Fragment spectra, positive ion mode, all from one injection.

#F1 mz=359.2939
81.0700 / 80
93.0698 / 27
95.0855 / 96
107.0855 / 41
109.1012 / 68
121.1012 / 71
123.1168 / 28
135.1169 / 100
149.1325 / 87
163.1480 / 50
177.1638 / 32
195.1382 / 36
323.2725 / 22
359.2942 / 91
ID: Composition C24H39O2+; not identified further. Class: Steroids and steroid derivatives. tR 324 s.
Peak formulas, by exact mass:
359.2942 = C24H39O2+ precursor
323.2725 = C24H35+ (loss of 2 H2O)
195.1382 = C12H19O2+
177.1638 = C13H21+
163.1480 = C12H19+
149.1325 = C11H17+
135.1169 = C10H15+
123.1168 = C9H15+
121.1012 = C9H13+
109.1012 = C8H13+
107.0855 = C8H11+
95.0855 = C7H11+
93.0698 = C7H9+
81.0700 = C6H9+

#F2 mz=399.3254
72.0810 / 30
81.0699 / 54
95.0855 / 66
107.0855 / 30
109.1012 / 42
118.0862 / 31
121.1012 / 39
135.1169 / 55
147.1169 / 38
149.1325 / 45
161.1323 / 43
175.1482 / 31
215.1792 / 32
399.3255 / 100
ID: Composition C27H43O2+; not identified further. Class: Steroids and steroid derivatives. tR 325 s.
Peak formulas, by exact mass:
399.3255 = C27H43O2+ precursor
215.1792 = C16H23+
175.1482 = C13H19+
161.1323 = C12H17+
149.1325 = C11H17+
147.1169 = C11H15+
135.1169 = C10H15+
121.1012 = C9H13+
109.1012 = C8H13+
107.0855 = C8H11+
95.0855 = C7H11+
81.0699 = C6H9+

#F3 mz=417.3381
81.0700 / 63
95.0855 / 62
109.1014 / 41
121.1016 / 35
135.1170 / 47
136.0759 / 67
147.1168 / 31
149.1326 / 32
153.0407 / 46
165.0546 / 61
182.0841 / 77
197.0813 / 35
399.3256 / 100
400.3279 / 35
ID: Composition C27H45O3+; not identified further. Class: Steroids and steroid derivatives. tR 325 s.
Candidates, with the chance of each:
Calcitriol, C=C1C(=CC=C2CCCC3(C)C2CCC3C(C)CCCC(C)(C)O)CC(O)CC1O as [M+H]+ (7%)
3-hydroxy-5-cholestenoic acid, CC(CCCC(C)C1CCC2C3CC=C4CC(O)CCC4(C)C3CCC12C)C(=O)O as [M+H]+ (6%)
CC(CCC(O)C(C)C(=O)O)C1CCC2C3CCC4CC(O)CCC4(C)C3CCC12C as [M+H-H2O]+ (3%)
something else (84%)
Peak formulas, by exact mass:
399.3256 = C27H43O2+ (loss of H2O)
165.0546 = C9H9O3+
149.1326 = C11H17+
147.1168 = C11H15+
135.1170 = C10H15+
121.1016 = C9H13+
109.1014 = C8H13+
95.0855 = C7H11+
81.0700 = C6H9+

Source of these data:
Species: Mus musculus
Acquired on: Q Exactive
Study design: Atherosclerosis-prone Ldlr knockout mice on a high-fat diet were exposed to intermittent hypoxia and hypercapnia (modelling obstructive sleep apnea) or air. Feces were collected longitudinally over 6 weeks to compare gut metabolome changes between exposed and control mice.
Sample metadata: method: RPLC positive mode Q Exactive; time: age 13.5 weeks; medium: high-fat diet; material: feces; genotype: Ldlr knockout; treatment: intermittent hypoxia and hypercapnia; health: obstructive sleep apnea model
Dataset: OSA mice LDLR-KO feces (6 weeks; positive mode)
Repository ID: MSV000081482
